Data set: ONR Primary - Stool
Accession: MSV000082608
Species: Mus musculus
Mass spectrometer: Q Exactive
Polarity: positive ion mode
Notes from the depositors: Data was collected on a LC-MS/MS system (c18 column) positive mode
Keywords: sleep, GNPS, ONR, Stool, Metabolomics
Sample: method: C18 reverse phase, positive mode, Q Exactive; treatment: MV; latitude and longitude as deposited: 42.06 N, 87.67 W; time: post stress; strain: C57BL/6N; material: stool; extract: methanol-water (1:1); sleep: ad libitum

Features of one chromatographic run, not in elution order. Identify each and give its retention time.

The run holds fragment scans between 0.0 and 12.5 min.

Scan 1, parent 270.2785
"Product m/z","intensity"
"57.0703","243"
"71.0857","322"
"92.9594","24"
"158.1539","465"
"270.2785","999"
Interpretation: Likely formula C17H35NO ([M+H]+, ion C17H36NO+). Observed at 7.9 min.
Peaks:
m/z 57.0703 C4H9+
m/z 71.0857 C5H11+
m/z 158.1539 C9H20NO+
m/z 270.2785 precursor
Chance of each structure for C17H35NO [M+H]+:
0.28 N,N-bis(2-ethylhexyl)formamide, CCCCC(CC)CN(C=O)CC(CC)CCCC
0.06 N,N-dioctylformamide, CCCCCCCCN(C=O)CCCCCCCC
0.04 N-octylnonanamide, CCCCCCCCNC(=O)CCCCCCCC
0.62 something else

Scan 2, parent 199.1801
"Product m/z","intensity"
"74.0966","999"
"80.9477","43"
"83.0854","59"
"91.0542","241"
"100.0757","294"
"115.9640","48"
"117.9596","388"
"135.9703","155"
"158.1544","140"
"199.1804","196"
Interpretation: Likely formula C11H22N2O ([M+H]+, ion C11H23N2O+). Class: Organic carbonic acids and derivatives. Observed at 8.0 min.
Peaks:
m/z 74.0966 C4H12N+
m/z 83.0854 C6H11+
m/z 91.0542 C7H7+
m/z 100.0757 C5H10NO+
m/z 158.1544 C9H20NO+
m/z 199.1804 precursor
Chance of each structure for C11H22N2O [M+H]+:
0.38 3-cyclohexyl-1,1-diethylurea, CCN(CC)C(=O)NC1CCCCC1
0.62 something else

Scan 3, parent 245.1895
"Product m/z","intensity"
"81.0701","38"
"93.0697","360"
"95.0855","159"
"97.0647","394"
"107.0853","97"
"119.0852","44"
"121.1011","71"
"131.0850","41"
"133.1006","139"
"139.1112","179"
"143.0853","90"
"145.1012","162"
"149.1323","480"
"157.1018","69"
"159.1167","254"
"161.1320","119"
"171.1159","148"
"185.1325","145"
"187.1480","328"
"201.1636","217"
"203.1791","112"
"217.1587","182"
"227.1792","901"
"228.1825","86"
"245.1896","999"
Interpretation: Composition C17H25O+; not identified further. Observed at 8.1 min.
Peaks:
m/z 81.0701 C6H9+
m/z 93.0697 C7H9+
m/z 95.0855 C7H11+
m/z 97.0647 C6H9O+
m/z 107.0853 C8H11+
m/z 119.0852 C9H11+
m/z 121.1011 C9H13+
m/z 131.0850 C10H11+
m/z 133.1006 C10H13+
m/z 139.1112 C9H15O+
m/z 143.0853 C11H11+
m/z 145.1012 C11H13+
m/z 149.1323 C11H17+
m/z 157.1018 C12H13+
m/z 159.1167 C12H15+
m/z 161.1320 C12H17+
m/z 171.1159 C13H15+
m/z 185.1325 C14H17+
m/z 187.1480 C14H19+
m/z 201.1636 C15H21+
m/z 203.1791 C15H23+
m/z 217.1587 C15H21O+
m/z 227.1792 C17H23+
m/z 245.1896 precursor

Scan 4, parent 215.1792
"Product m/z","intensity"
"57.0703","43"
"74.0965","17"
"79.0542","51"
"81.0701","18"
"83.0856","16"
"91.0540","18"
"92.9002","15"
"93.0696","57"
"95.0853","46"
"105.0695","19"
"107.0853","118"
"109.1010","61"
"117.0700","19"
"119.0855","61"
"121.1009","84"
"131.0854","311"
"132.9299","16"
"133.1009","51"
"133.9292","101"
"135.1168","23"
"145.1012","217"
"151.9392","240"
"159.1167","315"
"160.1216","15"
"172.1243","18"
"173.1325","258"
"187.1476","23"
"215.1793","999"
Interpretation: Composition C16H23+; not identified further. Observed at 8.1 min.
Peaks:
m/z 57.0703 C4H9+
m/z 79.0542 C6H7+
m/z 81.0701 C6H9+
m/z 83.0856 C6H11+
m/z 91.0540 C7H7+
m/z 93.0696 C7H9+
m/z 95.0853 C7H11+
m/z 105.0695 C8H9+
m/z 107.0853 C8H11+
m/z 109.1010 C8H13+
m/z 117.0700 C9H9+
m/z 119.0855 C9H11+
m/z 121.1009 C9H13+
m/z 131.0854 C10H11+
m/z 133.1009 C10H13+
m/z 135.1168 C10H15+
m/z 145.1012 C11H13+
m/z 159.1167 C12H15+
m/z 173.1325 C13H17+
m/z 187.1476 C14H19+
m/z 215.1793 precursor

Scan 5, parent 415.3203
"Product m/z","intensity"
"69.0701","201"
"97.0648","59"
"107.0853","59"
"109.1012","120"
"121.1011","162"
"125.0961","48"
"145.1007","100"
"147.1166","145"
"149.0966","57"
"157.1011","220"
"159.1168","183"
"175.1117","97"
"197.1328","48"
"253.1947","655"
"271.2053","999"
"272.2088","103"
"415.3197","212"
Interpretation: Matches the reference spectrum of diosgenin. Formula C27H42O3, ion [M+H]+, structure CC1CCC2(OC1)OC1CC3C4CC=C5CC(O)CCC5(C)C4CCC3(C)C1C2C. Class: Lipids and lipid-like molecules / Prenol lipids. Observed at 8.3 min.
Peaks:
m/z 69.0701 C5H9+
m/z 107.0853 C8H11+
m/z 109.1012 C8H13+
m/z 121.1011 C9H13+
m/z 145.1007 C11H13+
m/z 147.1166 C11H15+
m/z 157.1011 C12H13+
m/z 159.1168 C12H15+
m/z 175.1117 C12H15O+
m/z 197.1328 C15H17+
m/z 253.1947 C19H25+
m/z 271.2053 C19H27O+
m/z 415.3197 precursor

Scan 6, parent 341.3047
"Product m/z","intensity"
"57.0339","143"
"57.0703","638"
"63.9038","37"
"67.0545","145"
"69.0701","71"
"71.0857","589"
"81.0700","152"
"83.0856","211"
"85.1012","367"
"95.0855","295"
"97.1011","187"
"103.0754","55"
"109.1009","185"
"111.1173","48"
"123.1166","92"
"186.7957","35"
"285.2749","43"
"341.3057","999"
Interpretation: Composition C21H41O3+; not identified further. Class: Glycerolipids. Observed at 8.4 min.
Peaks:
m/z 57.0339 C3H5O+
m/z 57.0703 C4H9+
m/z 67.0545 C5H7+
m/z 69.0701 C5H9+
m/z 71.0857 C5H11+
m/z 81.0700 C6H9+
m/z 83.0856 C6H11+
m/z 85.1012 C6H13+
m/z 95.0855 C7H11+
m/z 97.1011 C7H13+
m/z 103.0754 C5H11O2+
m/z 109.1009 C8H13+
m/z 111.1173 C8H15+
m/z 123.1166 C9H15+
m/z 341.3057 precursor

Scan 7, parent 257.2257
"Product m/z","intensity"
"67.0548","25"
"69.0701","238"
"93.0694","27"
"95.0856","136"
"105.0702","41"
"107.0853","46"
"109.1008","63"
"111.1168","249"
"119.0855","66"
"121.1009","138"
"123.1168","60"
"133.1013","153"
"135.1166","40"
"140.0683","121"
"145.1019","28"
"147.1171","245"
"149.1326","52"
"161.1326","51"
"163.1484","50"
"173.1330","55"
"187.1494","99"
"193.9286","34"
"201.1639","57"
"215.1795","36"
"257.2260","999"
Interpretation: Composition C19H29+; not identified further. Observed at 8.0 min.
Peaks:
m/z 67.0548 C5H7+
m/z 69.0701 C5H9+
m/z 93.0694 C7H9+
m/z 95.0856 C7H11+
m/z 105.0702 C8H9+
m/z 107.0853 C8H11+
m/z 109.1008 C8H13+
m/z 111.1168 C8H15+
m/z 119.0855 C9H11+
m/z 121.1009 C9H13+
m/z 123.1168 C9H15+
m/z 133.1013 C10H13+
m/z 135.1166 C10H15+
m/z 145.1019 C11H13+
m/z 147.1171 C11H15+
m/z 149.1326 C11H17+
m/z 161.1326 C12H17+
m/z 163.1484 C12H19+
m/z 173.1330 C13H17+
m/z 201.1639 C15H21+
m/z 215.1795 C16H23+
m/z 257.2260 precursor

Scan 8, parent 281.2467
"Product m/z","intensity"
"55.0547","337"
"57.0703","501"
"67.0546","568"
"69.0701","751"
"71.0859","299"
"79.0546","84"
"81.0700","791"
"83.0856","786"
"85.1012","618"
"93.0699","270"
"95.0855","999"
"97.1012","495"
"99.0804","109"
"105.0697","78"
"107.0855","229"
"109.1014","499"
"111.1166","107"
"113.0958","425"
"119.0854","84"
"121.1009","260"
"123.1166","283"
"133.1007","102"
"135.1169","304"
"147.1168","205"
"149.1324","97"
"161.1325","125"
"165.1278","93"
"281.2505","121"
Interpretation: Composition C18H33O2+; not identified further. Class: Fatty Acyls. Observed at 8.1 min.
Peaks:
m/z 55.0547 C4H7+
m/z 57.0703 C4H9+
m/z 67.0546 C5H7+
m/z 69.0701 C5H9+
m/z 71.0859 C5H11+
m/z 79.0546 C6H7+
m/z 81.0700 C6H9+
m/z 83.0856 C6H11+
m/z 85.1012 C6H13+
m/z 93.0699 C7H9+
m/z 95.0855 C7H11+
m/z 97.1012 C7H13+
m/z 99.0804 C6H11O+
m/z 105.0697 C8H9+
m/z 107.0855 C8H11+
m/z 109.1014 C8H13+
m/z 111.1166 C8H15+
m/z 113.0958 C7H13O+
m/z 119.0854 C9H11+
m/z 121.1009 C9H13+
m/z 123.1166 C9H15+
m/z 133.1007 C10H13+
m/z 135.1169 C10H15+
m/z 147.1168 C11H15+
m/z 149.1324 C11H17+
m/z 165.1278 C11H17O+
m/z 281.2505 precursor

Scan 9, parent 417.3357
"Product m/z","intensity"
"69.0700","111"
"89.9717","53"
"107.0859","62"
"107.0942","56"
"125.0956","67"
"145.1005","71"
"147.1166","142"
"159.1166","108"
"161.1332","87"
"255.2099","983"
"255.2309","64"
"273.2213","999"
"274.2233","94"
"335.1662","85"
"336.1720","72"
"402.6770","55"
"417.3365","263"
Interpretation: Formula C27H44O3, ion [M+H]+. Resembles Tigogenin (CC1CCC2(OC1)OC1CC3C4CCC5CC(O)CCC5(C)C4CCC3(C)C1C2C) but not peak for peak; possibly an isomer. Observed at 7.9 min.
Peaks:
m/z 69.0700 C5H9+
m/z 125.0956 C8H13O+
m/z 145.1005 C11H13+
m/z 147.1166 C11H15+
m/z 159.1166 C12H15+
m/z 161.1332 C12H17+
m/z 255.2099 C19H27+
m/z 273.2213 C19H29O+
m/z 417.3365 precursor

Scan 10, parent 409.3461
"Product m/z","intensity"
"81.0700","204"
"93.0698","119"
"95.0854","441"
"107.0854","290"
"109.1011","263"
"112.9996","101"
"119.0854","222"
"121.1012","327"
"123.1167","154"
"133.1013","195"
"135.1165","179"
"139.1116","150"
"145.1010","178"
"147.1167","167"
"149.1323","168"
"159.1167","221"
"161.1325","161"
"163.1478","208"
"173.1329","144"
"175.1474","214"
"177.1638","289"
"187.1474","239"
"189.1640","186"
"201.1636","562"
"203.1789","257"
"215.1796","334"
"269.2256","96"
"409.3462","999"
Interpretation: Composition C29H45O+; not identified further. Observed at 8.1 min.
Peaks:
m/z 81.0700 C6H9+
m/z 93.0698 C7H9+
m/z 95.0854 C7H11+
m/z 107.0854 C8H11+
m/z 109.1011 C8H13+
m/z 119.0854 C9H11+
m/z 121.1012 C9H13+
m/z 123.1167 C9H15+
m/z 133.1013 C10H13+
m/z 135.1165 C10H15+
m/z 139.1116 C9H15O+
m/z 145.1010 C11H13+
m/z 147.1167 C11H15+
m/z 149.1323 C11H17+
m/z 159.1167 C12H15+
m/z 161.1325 C12H17+
m/z 163.1478 C12H19+
m/z 173.1329 C13H17+
m/z 175.1474 C13H19+
m/z 177.1638 C13H21+
m/z 187.1474 C14H19+
m/z 189.1640 C14H21+
m/z 201.1636 C15H21+
m/z 203.1789 C15H23+
m/z 215.1796 C16H23+
m/z 269.2256 C20H29+
m/z 409.3462 precursor

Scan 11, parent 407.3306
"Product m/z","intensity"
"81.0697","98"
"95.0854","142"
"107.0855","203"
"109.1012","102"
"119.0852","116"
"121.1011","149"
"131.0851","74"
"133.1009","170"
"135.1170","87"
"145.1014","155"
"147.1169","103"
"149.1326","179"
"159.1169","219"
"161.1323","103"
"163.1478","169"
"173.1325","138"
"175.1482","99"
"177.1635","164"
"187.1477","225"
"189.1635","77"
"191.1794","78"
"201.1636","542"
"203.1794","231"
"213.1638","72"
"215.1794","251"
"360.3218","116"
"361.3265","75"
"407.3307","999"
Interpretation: Best ion formula, uncertain: C29H43O+. Observed at 8.4 min.
Peaks:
m/z 81.0697 C6H9+
m/z 95.0854 C7H11+
m/z 107.0855 C8H11+
m/z 109.1012 C8H13+
m/z 119.0852 C9H11+
m/z 121.1011 C9H13+
m/z 131.0851 C10H11+
m/z 133.1009 C10H13+
m/z 135.1170 C10H15+
m/z 145.1014 C11H13+
m/z 147.1169 C11H15+
m/z 149.1326 C11H17+
m/z 159.1169 C12H15+
m/z 161.1323 C12H17+
m/z 163.1478 C12H19+
m/z 173.1325 C13H17+
m/z 175.1482 C13H19+
m/z 177.1635 C13H21+
m/z 187.1477 C14H19+
m/z 189.1635 C14H21+
m/z 191.1794 C14H23+
m/z 201.1636 C15H21+
m/z 203.1794 C15H23+
m/z 213.1638 C16H21+
m/z 215.1794 C16H23+
m/z 407.3307 precursor

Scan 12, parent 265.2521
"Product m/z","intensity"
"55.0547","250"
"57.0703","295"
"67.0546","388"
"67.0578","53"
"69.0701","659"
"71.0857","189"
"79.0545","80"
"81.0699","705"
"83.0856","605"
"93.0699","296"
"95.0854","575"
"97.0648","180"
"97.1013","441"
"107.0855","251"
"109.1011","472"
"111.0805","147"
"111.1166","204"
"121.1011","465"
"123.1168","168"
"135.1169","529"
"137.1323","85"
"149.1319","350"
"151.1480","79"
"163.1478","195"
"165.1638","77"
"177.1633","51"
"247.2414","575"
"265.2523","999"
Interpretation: [M+H-H2O]+ of FA 18:1, C18H34O2; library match, given at the level the spectrum supports. Observed at 8.0 min.
Peaks:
m/z 55.0547 C4H7+
m/z 57.0703 C4H9+
m/z 67.0546 C5H7+
m/z 69.0701 C5H9+
m/z 71.0857 C5H11+
m/z 79.0545 C6H7+
m/z 81.0699 C6H9+
m/z 83.0856 C6H11+
m/z 93.0699 C7H9+
m/z 95.0854 C7H11+
m/z 97.0648 C6H9O+
m/z 97.1013 C7H13+
m/z 107.0855 C8H11+
m/z 109.1011 C8H13+
m/z 111.0805 C7H11O+
m/z 111.1166 C8H15+
m/z 121.1011 C9H13+
m/z 123.1168 C9H15+
m/z 135.1169 C10H15+
m/z 137.1323 C10H17+
m/z 149.1319 C11H17+
m/z 151.1480 C11H19+
m/z 163.1478 C12H19+
m/z 165.1638 C12H21+
m/z 177.1633 C13H21+
m/z 247.2414 C18H31+
m/z 265.2523 precursor

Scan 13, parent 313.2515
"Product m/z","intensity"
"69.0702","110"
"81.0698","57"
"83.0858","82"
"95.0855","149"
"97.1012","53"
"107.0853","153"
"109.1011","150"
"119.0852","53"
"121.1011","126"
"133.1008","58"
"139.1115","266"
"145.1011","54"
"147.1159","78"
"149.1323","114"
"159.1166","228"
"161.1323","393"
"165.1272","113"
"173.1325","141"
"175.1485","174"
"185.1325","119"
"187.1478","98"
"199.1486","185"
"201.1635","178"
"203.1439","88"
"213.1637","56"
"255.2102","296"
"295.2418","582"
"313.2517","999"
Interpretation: Composition C22H33O+; not identified further. Observed at 8.1 min.
Peaks:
m/z 69.0702 C5H9+
m/z 81.0698 C6H9+
m/z 83.0858 C6H11+
m/z 95.0855 C7H11+
m/z 97.1012 C7H13+
m/z 107.0853 C8H11+
m/z 109.1011 C8H13+
m/z 119.0852 C9H11+
m/z 121.1011 C9H13+
m/z 133.1008 C10H13+
m/z 139.1115 C9H15O+
m/z 145.1011 C11H13+
m/z 147.1159 C11H15+
m/z 149.1323 C11H17+
m/z 159.1166 C12H15+
m/z 161.1323 C12H17+
m/z 165.1272 C11H17O+
m/z 173.1325 C13H17+
m/z 175.1485 C13H19+
m/z 185.1325 C14H17+
m/z 187.1478 C14H19+
m/z 199.1486 C15H19+
m/z 201.1635 C15H21+
m/z 213.1637 C16H21+
m/z 255.2102 C19H27+
m/z 295.2418 C22H31+
m/z 313.2517 precursor
Chance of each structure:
0.11 CC(C=O)C1CCC2C3=CC=C4CCCCC4(C)C3CCC21C as [M+H]+
0.08 CC(C=O)C1CCC2C3CC=C4CC(O)CCC4(C)C3CCC12C as [M+H-H2O]+
0.04 CC(=O)C1CCC2C3=CC=C4CC(C)CCC4(C)C3CCC12C as [M+H]+
0.04 CC(=O)C1C(C)CC2C3CCC4CC=CCC4(C)C3=CCC21C as [M+H]+
0.73 something else

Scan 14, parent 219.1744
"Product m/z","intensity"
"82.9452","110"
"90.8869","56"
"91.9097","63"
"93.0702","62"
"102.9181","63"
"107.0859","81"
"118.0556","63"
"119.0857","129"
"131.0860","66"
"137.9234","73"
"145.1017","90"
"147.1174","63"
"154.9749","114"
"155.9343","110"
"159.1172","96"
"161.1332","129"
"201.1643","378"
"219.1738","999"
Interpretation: Composition C15H23O+; not identified further. Observed at 8.1 min.
Peaks:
m/z 93.0702 C7H9+
m/z 107.0859 C8H11+
m/z 119.0857 C9H11+
m/z 131.0860 C10H11+
m/z 145.1017 C11H13+
m/z 147.1174 C11H15+
m/z 159.1172 C12H15+
m/z 161.1332 C12H17+
m/z 201.1643 C15H21+
m/z 219.1738 precursor

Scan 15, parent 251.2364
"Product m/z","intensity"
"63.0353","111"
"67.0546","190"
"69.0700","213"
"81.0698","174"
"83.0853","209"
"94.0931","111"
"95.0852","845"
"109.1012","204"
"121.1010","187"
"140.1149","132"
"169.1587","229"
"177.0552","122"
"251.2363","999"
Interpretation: Composition C17H31O+; not identified further. Observed at 7.9 min.
Peaks:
m/z 67.0546 C5H7+
m/z 69.0700 C5H9+
m/z 81.0698 C6H9+
m/z 83.0853 C6H11+
m/z 95.0852 C7H11+
m/z 109.1012 C8H13+
m/z 121.1010 C9H13+
m/z 169.1587 C11H21O+
m/z 251.2363 precursor
Chance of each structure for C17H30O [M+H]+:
0.07 heptadec-1-yn-9-one, C#CCCCCCCC(=O)CCCCCCCC
0.03 CCCCCCCCC(=O)C=CC1CCCCC1 (in silico)
0.90 something else

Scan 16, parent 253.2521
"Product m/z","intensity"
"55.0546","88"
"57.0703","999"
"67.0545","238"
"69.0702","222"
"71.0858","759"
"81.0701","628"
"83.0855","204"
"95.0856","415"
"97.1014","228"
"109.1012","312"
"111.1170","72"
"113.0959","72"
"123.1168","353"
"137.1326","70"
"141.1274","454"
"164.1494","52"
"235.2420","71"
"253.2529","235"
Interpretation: Composition C17H33O+; not identified further. Class: Fatty Acyls. Observed at 8.1 min.
Peaks:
m/z 55.0546 C4H7+
m/z 57.0703 C4H9+
m/z 67.0545 C5H7+
m/z 69.0702 C5H9+
m/z 71.0858 C5H11+
m/z 81.0701 C6H9+
m/z 83.0855 C6H11+
m/z 95.0856 C7H11+
m/z 97.1014 C7H13+
m/z 109.1012 C8H13+
m/z 111.1170 C8H15+
m/z 113.0959 C7H13O+
m/z 123.1168 C9H15+
m/z 137.1326 C10H17+
m/z 141.1274 C9H17O+
m/z 235.2420 C17H31+
m/z 253.2529 precursor

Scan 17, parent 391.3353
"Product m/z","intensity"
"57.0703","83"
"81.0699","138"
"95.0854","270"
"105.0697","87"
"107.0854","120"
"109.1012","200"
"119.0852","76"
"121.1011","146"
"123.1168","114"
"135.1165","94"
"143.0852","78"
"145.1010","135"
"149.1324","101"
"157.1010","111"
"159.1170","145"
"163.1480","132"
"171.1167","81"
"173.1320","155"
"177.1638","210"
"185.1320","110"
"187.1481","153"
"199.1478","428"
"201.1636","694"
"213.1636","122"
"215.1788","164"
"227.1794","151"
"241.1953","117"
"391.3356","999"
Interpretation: Composition C29H43+; not identified further. Another ion of the same compound would help confirm this. Observed at 8.1 min.
Peaks:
m/z 57.0703 C4H9+
m/z 81.0699 C6H9+
m/z 95.0854 C7H11+
m/z 105.0697 C8H9+
m/z 107.0854 C8H11+
m/z 109.1012 C8H13+
m/z 119.0852 C9H11+
m/z 121.1011 C9H13+
m/z 123.1168 C9H15+
m/z 135.1165 C10H15+
m/z 143.0852 C11H11+
m/z 145.1010 C11H13+
m/z 149.1324 C11H17+
m/z 157.1010 C12H13+
m/z 159.1170 C12H15+
m/z 163.1480 C12H19+
m/z 171.1167 C13H15+
m/z 173.1320 C13H17+
m/z 177.1638 C13H21+
m/z 185.1320 C14H17+
m/z 187.1481 C14H19+
m/z 199.1478 C15H19+
m/z 201.1636 C15H21+
m/z 213.1636 C16H21+
m/z 215.1788 C16H23+
m/z 227.1794 C17H23+
m/z 241.1953 C18H25+
m/z 391.3356 precursor

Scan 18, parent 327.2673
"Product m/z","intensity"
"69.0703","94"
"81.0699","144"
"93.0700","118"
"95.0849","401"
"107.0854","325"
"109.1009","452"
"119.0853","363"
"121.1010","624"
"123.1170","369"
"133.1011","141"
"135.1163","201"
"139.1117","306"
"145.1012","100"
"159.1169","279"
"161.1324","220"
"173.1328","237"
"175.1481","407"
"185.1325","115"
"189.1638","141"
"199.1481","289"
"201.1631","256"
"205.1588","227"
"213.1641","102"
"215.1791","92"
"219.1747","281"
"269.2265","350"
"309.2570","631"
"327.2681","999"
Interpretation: Composition C23H35O+; not identified further. Observed at 8.1 min.
Peaks:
m/z 69.0703 C5H9+
m/z 81.0699 C6H9+
m/z 93.0700 C7H9+
m/z 95.0849 C7H11+
m/z 107.0854 C8H11+
m/z 109.1009 C8H13+
m/z 119.0853 C9H11+
m/z 121.1010 C9H13+
m/z 123.1170 C9H15+
m/z 133.1011 C10H13+
m/z 135.1163 C10H15+
m/z 139.1117 C9H15O+
m/z 145.1012 C11H13+
m/z 159.1169 C12H15+
m/z 161.1324 C12H17+
m/z 173.1328 C13H17+
m/z 175.1481 C13H19+
m/z 185.1325 C14H17+
m/z 189.1638 C14H21+
m/z 199.1481 C15H19+
m/z 201.1631 C15H21+
m/z 205.1588 C14H21O+
m/z 213.1641 C16H21+
m/z 215.1791 C16H23+
m/z 219.1747 C15H23O+
m/z 269.2265 C20H29+
m/z 309.2570 C23H33+
m/z 327.2681 precursor

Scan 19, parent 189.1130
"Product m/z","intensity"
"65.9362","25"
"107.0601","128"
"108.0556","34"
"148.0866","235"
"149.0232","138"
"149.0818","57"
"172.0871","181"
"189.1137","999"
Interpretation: Composition C10H13N4+; not identified further. Observed at 9.0 min.
Peaks:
m/z 107.0601 C6H7N2+
m/z 108.0556 C5H6N3+
m/z 148.0866 C8H10N3+
m/z 149.0818 C7H9N4+
m/z 172.0871 C10H10N3+
m/z 189.1137 precursor

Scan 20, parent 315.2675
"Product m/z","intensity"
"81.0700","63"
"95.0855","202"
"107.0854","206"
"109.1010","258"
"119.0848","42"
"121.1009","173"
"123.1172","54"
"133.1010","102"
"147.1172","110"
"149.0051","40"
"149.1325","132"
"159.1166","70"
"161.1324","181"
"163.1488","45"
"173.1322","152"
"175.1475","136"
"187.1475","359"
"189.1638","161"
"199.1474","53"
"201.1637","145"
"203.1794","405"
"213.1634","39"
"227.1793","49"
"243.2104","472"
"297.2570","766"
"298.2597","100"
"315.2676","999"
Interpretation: Composition C22H35O+; not identified further. Class: Steroids and steroid derivatives. Observed at 8.0 min.
Peaks:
m/z 81.0700 C6H9+
m/z 95.0855 C7H11+
m/z 107.0854 C8H11+
m/z 109.1010 C8H13+
m/z 119.0848 C9H11+
m/z 121.1009 C9H13+
m/z 123.1172 C9H15+
m/z 133.1010 C10H13+
m/z 147.1172 C11H15+
m/z 149.1325 C11H17+
m/z 159.1166 C12H15+
m/z 161.1324 C12H17+
m/z 163.1488 C12H19+
m/z 173.1322 C13H17+
m/z 175.1475 C13H19+
m/z 187.1475 C14H19+
m/z 189.1638 C14H21+
m/z 199.1474 C15H19+
m/z 201.1637 C15H21+
m/z 203.1794 C15H23+
m/z 213.1634 C16H21+
m/z 227.1793 C17H23+
m/z 243.2104 C18H27+
m/z 297.2570 C22H33+
m/z 315.2676 precursor

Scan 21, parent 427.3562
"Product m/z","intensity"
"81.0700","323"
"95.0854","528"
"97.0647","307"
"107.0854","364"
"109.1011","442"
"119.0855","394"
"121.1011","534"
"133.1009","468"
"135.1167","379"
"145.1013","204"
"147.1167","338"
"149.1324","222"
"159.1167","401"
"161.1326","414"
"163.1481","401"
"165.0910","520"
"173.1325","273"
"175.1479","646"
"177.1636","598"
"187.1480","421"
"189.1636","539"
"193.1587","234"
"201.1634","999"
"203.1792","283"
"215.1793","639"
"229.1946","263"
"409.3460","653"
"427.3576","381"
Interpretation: Composition C29H47O2+; not identified further. Observed at 8.1 min.
Peaks:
m/z 81.0700 C6H9+
m/z 95.0854 C7H11+
m/z 97.0647 C6H9O+
m/z 107.0854 C8H11+
m/z 109.1011 C8H13+
m/z 119.0855 C9H11+
m/z 121.1011 C9H13+
m/z 133.1009 C10H13+
m/z 135.1167 C10H15+
m/z 145.1013 C11H13+
m/z 147.1167 C11H15+
m/z 149.1324 C11H17+
m/z 159.1167 C12H15+
m/z 161.1326 C12H17+
m/z 163.1481 C12H19+
m/z 165.0910 C10H13O2+
m/z 173.1325 C13H17+
m/z 175.1479 C13H19+
m/z 177.1636 C13H21+
m/z 187.1480 C14H19+
m/z 189.1636 C14H21+
m/z 193.1587 C13H21O+
m/z 201.1634 C15H21+
m/z 203.1792 C15H23+
m/z 215.1793 C16H23+
m/z 229.1946 C17H25+
m/z 409.3460 C29H45O+
m/z 427.3576 precursor
